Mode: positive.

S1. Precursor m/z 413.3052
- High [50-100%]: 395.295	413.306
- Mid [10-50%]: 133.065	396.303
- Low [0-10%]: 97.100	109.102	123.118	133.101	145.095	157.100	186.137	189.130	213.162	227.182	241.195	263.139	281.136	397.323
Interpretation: Main product ions: 395.295 C27H39O2+, 133.065 C9H9O+. The ion is C27H41O3+. Retention 322 s.

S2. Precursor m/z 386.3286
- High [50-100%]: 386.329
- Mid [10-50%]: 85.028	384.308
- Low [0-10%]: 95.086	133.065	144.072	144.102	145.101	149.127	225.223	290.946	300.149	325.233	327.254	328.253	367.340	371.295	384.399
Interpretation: Level 3: CAR 15:0 | C22H43NO4 | [M+H]+. Retention 344 s.

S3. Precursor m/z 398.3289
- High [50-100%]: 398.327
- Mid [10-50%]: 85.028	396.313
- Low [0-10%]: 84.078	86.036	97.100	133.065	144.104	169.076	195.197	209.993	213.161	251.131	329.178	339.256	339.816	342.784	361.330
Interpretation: Level 3: CAR 16:1 | C23H43NO4 | [M+H]+. Double-bond position and branching are not determined. Retention 345 s.

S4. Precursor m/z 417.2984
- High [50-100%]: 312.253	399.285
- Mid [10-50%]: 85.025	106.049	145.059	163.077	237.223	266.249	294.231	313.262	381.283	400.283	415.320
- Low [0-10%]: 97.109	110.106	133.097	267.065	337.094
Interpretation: Likely formula C21H40N2O6 ([M+H]+, ion C21H41N2O6+). Retention 340 s.
Structure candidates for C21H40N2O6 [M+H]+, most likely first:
- CCCCCCCCCCCCCC(O)CC(=O)NCC(=O)NC(CO)C(=O)O (in silico) (0.20)
- CC(C)CCCCCCCCCCC(O)CC(=O)NCC(=O)NC(CO)C(=O)O (in silico) (0.04)
- something else (0.76)

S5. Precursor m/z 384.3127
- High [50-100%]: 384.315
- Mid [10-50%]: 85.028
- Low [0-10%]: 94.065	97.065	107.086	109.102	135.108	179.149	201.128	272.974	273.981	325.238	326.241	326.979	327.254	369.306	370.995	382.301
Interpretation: Peaks explained: 325.238 C19H33O4+, 109.102 C8H13+, 107.086 C8H11+, 97.065 C6H9O+, 94.065 C6H8N+, 85.028 C4H5O2+. [M+H]+ of CAR 15:1, C22H41NO4 (rule-based lipid annotation). Double-bond position and branching are not determined. Retention 334 s.

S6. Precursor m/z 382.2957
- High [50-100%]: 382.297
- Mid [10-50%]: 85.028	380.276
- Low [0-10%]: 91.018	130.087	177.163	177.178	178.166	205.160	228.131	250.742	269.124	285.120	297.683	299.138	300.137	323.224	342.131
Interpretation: Lipid: CAR 15:2 (C22H39NO4, [M+H]+). Retention 301 s.

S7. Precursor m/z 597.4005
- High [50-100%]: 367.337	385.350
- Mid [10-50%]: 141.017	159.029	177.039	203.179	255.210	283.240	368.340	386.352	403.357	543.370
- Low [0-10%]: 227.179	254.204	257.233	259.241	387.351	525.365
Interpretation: Peaks explained: 385.350 C27H45O+, 367.337 C27H43+, 203.179 C15H23+, 141.017 C6H5O4+. Likely formula C33H56O9 ([M+H]+, ion C33H57O9+). Retention 317 s.

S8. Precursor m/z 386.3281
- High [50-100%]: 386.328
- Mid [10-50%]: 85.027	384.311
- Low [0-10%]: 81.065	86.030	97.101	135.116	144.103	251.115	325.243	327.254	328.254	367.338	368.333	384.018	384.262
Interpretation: Peaks explained: 327.254 C19H35O4+, 144.103 C7H14NO2+, 135.116 C10H15+, 85.027 C4H5O2+. [M+H]+ of CAR 15:0, C22H43NO4 (rule-based lipid annotation). The spectrum gives chain length, not branching or attachment site. Retention 343 s.

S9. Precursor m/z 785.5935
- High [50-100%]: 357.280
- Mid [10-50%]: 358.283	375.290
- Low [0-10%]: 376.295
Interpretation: Assigned ions: 375.290 C24H39O3+, 357.280 C24H37O2+. The ion is C48H81O8+. Retention 312 s.

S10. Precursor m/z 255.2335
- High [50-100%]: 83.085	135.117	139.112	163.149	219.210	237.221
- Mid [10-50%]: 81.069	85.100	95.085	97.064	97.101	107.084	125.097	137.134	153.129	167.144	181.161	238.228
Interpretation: The ion is C16H31O2+. Retention 341 s.

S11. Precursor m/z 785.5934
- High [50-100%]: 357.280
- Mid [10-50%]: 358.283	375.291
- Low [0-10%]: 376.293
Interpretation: Fragment formulas: 375.291 C24H39O3+, 357.280 C24H37O2+. The ion is C48H81O8+. Retention 312 s.

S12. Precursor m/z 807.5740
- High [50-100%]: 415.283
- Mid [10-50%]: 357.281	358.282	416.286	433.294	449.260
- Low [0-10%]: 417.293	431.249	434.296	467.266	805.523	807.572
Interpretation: The ion is C48H80NaO8+. Retention 312 s.

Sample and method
Species: Homo sapiens
Instrument: impact
Sample metadata: extract: ethanol-water (9:1); material: feces; clinical group: healthy; time: day 2; method: C18 reverse phase, ESI positive, Maxis Impact HD
Data set: Malawi Legume Study
